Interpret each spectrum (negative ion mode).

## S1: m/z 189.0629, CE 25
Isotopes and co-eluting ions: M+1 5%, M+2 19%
103.0510 ; intensité 100 C3H7N2O2- (loss of C2H2N2O2)
146.0569 ; intensité 15 C4H8N3O3- (loss of HNCO)
Identity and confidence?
C5H9N4O4-; most likely C5H10N4O4 as [M-H]-. No structure assigned. RT 171 s.

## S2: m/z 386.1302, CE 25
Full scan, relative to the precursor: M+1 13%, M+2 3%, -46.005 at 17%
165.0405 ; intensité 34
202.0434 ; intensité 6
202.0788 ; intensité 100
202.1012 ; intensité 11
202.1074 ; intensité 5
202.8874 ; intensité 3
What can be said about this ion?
Not annotated. RT 166 s.

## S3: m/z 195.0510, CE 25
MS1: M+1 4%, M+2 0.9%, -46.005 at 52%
59.0134 ; intensité 54 C2H3O2- (loss of C4H8O5)
65.9082 ; intensité 10
71.0135 ; intensité 18 C3H3O2- (loss of C3H8O5)
71.8934 ; intensité 10
75.0084 ; intensité 65 C2H3O3- (loss of C4H8O4)
78.0423 ; intensité 10
89.0240 ; intensité 26 C3H5O3- (loss of C3H6O4)
99.0085 ; intensité 18 C4H3O3- (loss of C2H8O4)
129.0192 ; intensité 22 C5H5O4- (loss of CH6O3)
130.9927 ; intensité 13
150.9309 ; intensité 10
150.9401 ; intensité 15
150.9760 ; intensité 13
195.0511 ; intensité 100 C6H11O7- (precursor)
Identity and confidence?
Formula C6H12O7, ion [M-H]-. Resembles Gluconic acid (O=C(O)C(O)C(O)C(O)C(O)CO) but not peak for peak; possibly an isomer. Compound class: Organic oxygen compounds / Organooxygen compounds. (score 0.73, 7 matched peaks). RT 146 s.

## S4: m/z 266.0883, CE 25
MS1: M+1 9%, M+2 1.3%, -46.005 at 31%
55.0184 ; intensité 4 C3H3O-
58.0294 ; intensité 3
59.0134 ; intensité 100 C2H3O2-
71.0134 ; intensité 16 C3H3O2- (loss of C6H13NO6)
83.0134 ; intensité 9 C4H3O2- (loss of C5H13NO6)
89.0241 ; intensité 28 C3H5O3- (loss of C6H11NO5)
100.0401 ; intensité 45 C4H6NO2- (loss of C5H10O6)
101.0241 ; intensité 97 C4H5O3- (loss of C5H11NO5)
102.0275 ; intensité 10
119.0347 ; intensité 53 C4H7O4- (loss of C5H9NO4)
120.0380 ; intensité 5
142.0508 ; intensité 8 C6H8NO3- (loss of C3H8O5)
202.0500 ; intensité 10
202.0788 ; intensité 95
202.1012 ; intensité 10
202.1136 ; intensité 3
Annotation?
Composition C9H16NO8-; not identified further. Class: Organooxygen compounds. RT 150 s.

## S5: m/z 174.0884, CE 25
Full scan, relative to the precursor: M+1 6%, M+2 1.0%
131.0824 ; intensité 100 C5H11N2O2- (loss of HNCO)
Annotation?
C6H12N3O3-; most likely C6H13N3O3 as [M-H]-. No structure assigned. Class: Carboxylic acids and derivatives. RT 133 s.
Structure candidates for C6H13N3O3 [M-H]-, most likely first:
  Citrulline, NC(=O)NCCCC(N)C(=O)O (0.36)
  3-amino-5-(carbamoylamino)pentanoic acid, NC(=O)NCCC(N)CC(=O)O (0.03)
  other (0.61)

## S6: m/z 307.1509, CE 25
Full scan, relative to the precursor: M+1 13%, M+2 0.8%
101.0241 ; intensité 8 C4H5O3-
145.0981 ; intensité 100 C6H13N2O2- (loss of C6H10O5)
146.1014 ; intensité 3
202.0788 ; intensité 66
202.1011 ; intensité 8
202.1078 ; intensité 3
217.1194 ; intensité 26 C9H17N2O4- (loss of C3H6O3)
307.1511 ; intensité 10 C12H23N2O7- (precursor)
Identity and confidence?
C12H23N2O7-; most likely C12H24N2O7 as [M-H]-. No structure assigned. Class: Carboxylic acids and derivatives. RT 126 s.
Structure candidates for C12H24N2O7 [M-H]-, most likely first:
  fructosyl-lysine, NC(CCCCNCC(=O)C(O)C(O)C(O)CO)C(=O)O (0.22)
  NC(CCCCNCC1(O)OCC(O)C(O)C1O)C(=O)O (0.11)
  e-Fructoselysine, NC(CCCCNCC1(O)OC(CO)C(O)C1O)C(=O)O (0.08)
  NCCCCC(NCC1(O)OCC(O)C(O)C1O)C(=O)O (0.08)
  NCCCCC(NCC1(O)OC(CO)C(O)C1O)C(=O)O (0.03)
  other (0.48)

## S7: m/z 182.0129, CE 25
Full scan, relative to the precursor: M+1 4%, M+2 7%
52.0549 ; intensité 10
68.9359 ; intensité 10
72.0390 ; intensité 11
79.9569 ; intensité 100
108.9964 ; intensité 17 C2H5O3S- (loss of C2H3NO2)
109.0461 ; intensité 12
118.0900 ; intensité 12
138.0228 ; intensité 71 C3H8NO3S- (loss of CO2)
182.0128 ; intensité 47 C4H8NO5S- (precursor)
What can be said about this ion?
C4H8NO5S-; most likely C4H9NO5S as [M-H]-. No structure assigned. RT 190 s.

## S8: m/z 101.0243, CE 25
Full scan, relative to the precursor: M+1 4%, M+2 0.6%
55.0185 ; intensité 85 C3H3O- (loss of CH2O2)
57.0341 ; intensité 36 C3H5O- (loss of CO2)
59.0118 ; intensité 33
59.0851 ; intensité 36
72.9927 ; intensité 100 C2HO3- (loss of C2H4)
101.0242 ; intensité 49 C4H5O3- (precursor)
Best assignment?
Composition C4H5O3-; not identified further. RT 143 s.

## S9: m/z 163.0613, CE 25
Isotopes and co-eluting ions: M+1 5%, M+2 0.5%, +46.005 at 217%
57.8947 ; intensité 7
59.0134 ; intensité 100 C2H3O2- (loss of C4H8O3)
71.0134 ; intensité 46 C3H3O2- (loss of C3H8O3)
85.0292 ; intensité 16 C4H5O2- (loss of C2H6O3)
89.0242 ; intensité 12 C3H5O3- (loss of C3H6O2)
93.0105 ; intensité 9
100.8784 ; intensité 9
107.8574 ; intensité 7
111.0748 ; intensité 7
118.9923 ; intensité 20
121.1128 ; intensité 8
Which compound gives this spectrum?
Composition C6H11O5-; not identified further. RT 161 s.

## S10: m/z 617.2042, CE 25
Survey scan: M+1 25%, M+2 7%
87.0085 ; intensité 76 C3H3O3-
98.0608 ; intensité 3
101.0242 ; intensité 5 C4H5O3-
119.0348 ; intensité 5 C4H7O4-
170.0459 ; intensité 24 C7H8NO4-
202.0788 ; intensité 92
202.1010 ; intensité 10
202.1078 ; intensité 6
202.8885 ; intensité 4
290.0882 ; intensité 5 C11H16NO8-
307.0670 ; intensité 3
308.0988 ; intensité 100 C11H18NO9-
309.1025 ; intensité 7
Identity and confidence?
Composition C22H37N2O18-; not identified further. Class: Organooxygen compounds. RT 188 s.

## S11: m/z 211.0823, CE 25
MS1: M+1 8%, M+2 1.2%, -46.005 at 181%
59.0134 ; intensité 9 C2H3O2- (loss of C5H12O5)
71.0135 ; intensité 7 C3H3O2- (loss of C4H12O5)
73.0291 ; intensité 7 C3H5O2- (loss of C4H10O5)
85.0292 ; intensité 7 C4H5O2- (loss of C3H10O5)
89.0241 ; intensité 4 C3H5O3- (loss of C4H10O4)
101.0241 ; intensité 12 C4H5O3- (loss of C3H10O4)
147.0661 ; intensité 8 C6H11O4- (loss of CH2O2 + H2O)
165.0768 ; intensité 100 C6H13O5- (loss of CH2O2)
202.0788 ; intensité 34
202.1008 ; intensité 3
Which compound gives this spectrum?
Composition C7H15O7-; not identified further. Class: Organooxygen compounds. RT 156 s.

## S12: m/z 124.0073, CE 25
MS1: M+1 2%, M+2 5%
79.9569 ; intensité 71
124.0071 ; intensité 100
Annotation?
[M-H]- of C2H7NO3S: Taurine, NCCS(=O)(=O)O. Class: Organic sulfonic acids and derivatives. RT 136 s.
Structure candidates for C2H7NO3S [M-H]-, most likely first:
  Taurine, NCCS(=O)(=O)O (0.97)
  other (0.03)

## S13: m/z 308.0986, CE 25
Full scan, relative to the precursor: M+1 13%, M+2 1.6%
87.0085 ; intensité 100 C3H3O3-
98.0609 ; intensité 12 C5H8NO-
101.0241 ; intensité 4 C4H5O3-
170.0459 ; intensité 21 C7H8NO4- (loss of C4H10O5)
202.0788 ; intensité 7
308.0989 ; intensité 7 C11H18NO9- (precursor)
What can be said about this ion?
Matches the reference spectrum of N-acetylneuraminate. Formula C11H19NO9, ion [M-H]-, structure CC(O)=NC1C(O)CC(O)(C(=O)O)OC1C(O)C(O)CO. Alternative with the same formula: Aceneuramic acid (CC(=O)NC(C(O)CC(=O)C(=O)O)C(O)C(O)C(O)CO). Compound class: Organooxygen compounds. RT 188 s.

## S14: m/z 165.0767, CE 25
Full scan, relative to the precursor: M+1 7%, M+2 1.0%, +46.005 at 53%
55.0185 ; intensité 7 C3H3O- (loss of C3H10O4)
57.0342 ; intensité 12 C3H5O- (loss of C3H8O4)
59.0134 ; intensité 100 C2H3O2- (loss of C4H10O3)
69.0342 ; intensité 9 C4H5O- (loss of C2H8O4)
71.0135 ; intensité 69 C3H3O2- (loss of C3H10O3)
73.0291 ; intensité 45 C3H5O2- (loss of C3H8O3)
75.0084 ; intensité 41 C2H3O3- (loss of C4H10O2)
81.0342 ; intensité 5 C5H5O- (loss of CH8O4)
83.0135 ; intensité 7 C4H3O2- (loss of C2H10O3)
83.0499 ; intensité 8 C5H7O- (loss of CH6O4)
85.0292 ; intensité 63 C4H5O2- (loss of C2H8O3)
87.0448 ; intensité 7 C4H7O2- (loss of C2H6O3)
89.0241 ; intensité 25 C3H5O3- (loss of C3H8O2)
97.0292 ; intensité 5 C5H5O2- (loss of CH8O3)
99.0086 ; intensité 4 C4H3O3- (loss of C2H10O2)
99.0449 ; intensité 4
101.0241 ; intensité 60 C4H5O3- (loss of C2H8O2)
103.0398 ; intensité 10 C4H7O3- (loss of C2H6O2)
111.0449 ; intensité 11 C6H7O2- (loss of 3 H2O)
115.0398 ; intensité 6 C5H7O3- (loss of CH6O2)
129.0191 ; intensité 6
147.0661 ; intensité 26 C6H11O4- (loss of H2O)
165.0767 ; intensité 90 C6H13O5- (precursor)
Annotation?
Composition C6H13O5-; not identified further. Class: Organooxygen compounds. Possibly an in-source product of S11. RT 157 s.

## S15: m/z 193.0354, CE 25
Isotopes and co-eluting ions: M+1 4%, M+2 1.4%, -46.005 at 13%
57.0289 ; intensité 48
59.0135 ; intensité 95 C2H3O2- (loss of C4H6O5)
71.0134 ; intensité 100 C3H3O2- (loss of C3H6O5)
72.9926 ; intensité 92 C2HO3- (loss of C4H8O4)
73.0291 ; intensité 79 C3H5O2- (loss of C3H4O5)
85.0292 ; intensité 68 C4H5O2- (loss of C2H4O5)
86.9457 ; intensité 50
87.0645 ; intensité 53
103.0033 ; intensité 68 C3H3O4- (loss of C3H6O3)
167.7932 ; intensité 62
Identity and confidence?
Composition C6H9O7-; not identified further. RT 147 s.

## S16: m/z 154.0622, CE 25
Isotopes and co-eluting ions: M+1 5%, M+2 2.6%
54.8992 ; intensité 4
72.0086 ; intensité 5 C2H2NO2- (loss of C4H6N2)
80.0376 ; intensité 7 C4H4N2-•
81.0454 ; intensité 8 C4H5N2- from *Cc1cnc[nH]1
93.0454 ; intensité 48 C5H5N2- (loss of CH3NO2)
110.0720 ; intensité 10 C5H8N3- (loss of CO2)
136.0515 ; intensité 9 C6H6N3O- (loss of H2O)
137.0354 ; intensité 32 C6H5N2O2- (loss of NH3)
154.0621 ; intensité 100 C6H8N3O2- (precursor)
What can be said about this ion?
Level 2: histidine | C6H9N3O2 | [M-H]- | C(c1cnc[nH]1)C(N)C(=O)O. Compound class: Organic acids and derivatives / Carboxylic acids and derivatives. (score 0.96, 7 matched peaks). RT 121 s.

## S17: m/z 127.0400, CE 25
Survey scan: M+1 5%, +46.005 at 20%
55.9967 ; intensité 21
81.0342 ; intensité 28 C5H5O- (loss of CH2O2)
85.0291 ; intensité 82 C4H5O2- (loss of C2H2O)
127.0397 ; intensité 100 C6H7O3- (precursor)
Annotation?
Composition C6H7O3-; not identified further. RT 163 s.

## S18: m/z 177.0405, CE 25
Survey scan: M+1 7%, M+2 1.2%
57.0341 ; intensité 5 C3H5O- (loss of C3H4O5)
59.0134 ; intensité 5 C2H3O2- acetate or sugar cross-ring ion
85.0291 ; intensité 3 C4H5O2- (loss of C2H4O4)
87.0084 ; intensité 100 C3H3O3- (loss of C3H6O3)
129.0191 ; intensité 11 C5H5O4- (loss of CH4O2)
177.0403 ; intensité 7 C6H9O6- (precursor)
Which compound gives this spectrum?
C6H10O6, seen as [M-H]-. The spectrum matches 2-keto-3-deoxy-d-gluconic acid, C(C(=O)C(=O)O)C(O)C(O)CO (MSI level 2). Class: Organic acids and derivatives / Keto acids and derivatives. RT 184 s.

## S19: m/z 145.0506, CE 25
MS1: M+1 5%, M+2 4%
59.0133 ; intensité 46 C2H3O2- (loss of C4H6O2)
83.0498 ; intensité 100 C5H7O- (loss of CH2O3)
100.9332 ; intensité 65
101.0606 ; intensité 93 C5H9O2- (loss of CO2)
109.9161 ; intensité 33
145.0502 ; intensité 59 C6H9O4- (precursor)
What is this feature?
Composition C6H9O4-; not identified further. RT 162 s.

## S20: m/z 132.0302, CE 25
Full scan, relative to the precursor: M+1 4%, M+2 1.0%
71.0134 ; intensité 15 C3H3O2- (loss of CH3NO2)
85.0655 ; intensité 8
88.0400 ; intensité 100 C3H6NO2- (loss of CO2)
114.0194 ; intensité 4 C4H4NO3- (loss of H2O)
115.0034 ; intensité 22 C4H3O4- (loss of NH3)
132.0300 ; intensité 55 C4H6NO4- (precursor)
Annotation?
[M-H]- of C4H7NO4: Aspartic acid, NC(CC(=O)O)C(=O)O. Class: Carboxylic acids and derivatives. RT 136 s.
Structure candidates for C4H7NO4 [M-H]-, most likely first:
  Aspartic acid, NC(CC(=O)O)C(=O)O (0.97)
  other (0.03)

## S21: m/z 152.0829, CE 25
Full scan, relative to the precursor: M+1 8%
81.0455 ; intensité 7 C4H5N2- (loss of C3H5NO)
98.8621 ; intensité 4
110.0721 ; intensité 100 C5H8N3- (loss of C2H2O)
152.0827 ; intensité 14 C7H10N3O- (precursor)
What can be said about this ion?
C7H10N3O-; most likely C7H11N3O as [M-H]-. No structure assigned. RT 135 s.
Structure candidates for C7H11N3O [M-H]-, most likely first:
  N-Acetylhistamine, CC(=O)NCCc1c[nH]cn1 (0.41)
  other (0.59)

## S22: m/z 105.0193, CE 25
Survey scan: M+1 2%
59.0135 ; intensité 12 C2H3O2- (loss of CH2O2)
74.0243 ; intensité 6
75.0084 ; intensité 25 C2H3O3- (loss of CH2O)
88.8658 ; intensité 5
90.8618 ; intensité 5
105.0190 ; intensité 100 C3H5O4- (precursor)
What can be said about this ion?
Composition C3H5O4-; not identified further. RT 170 s.

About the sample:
Organism: Homo sapiens
Acquired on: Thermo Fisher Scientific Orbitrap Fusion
Study design: The study asks whether maternal vitamin D status relates to neuroactive metabolites in breast milk and in the stool of breastfed infants. Three mother-infant dyads with sufficient and three with deficient maternal serum vitamin D were compared by untargeted LC-MS/MS of milk and stool.
Run details: extract: methanol; clinical group: maternal vitamin D deficient (25-D <20 ng/mL); material: infant stool; sample source: Infant Stool MS Ionization; vitamin d status: Low
Project: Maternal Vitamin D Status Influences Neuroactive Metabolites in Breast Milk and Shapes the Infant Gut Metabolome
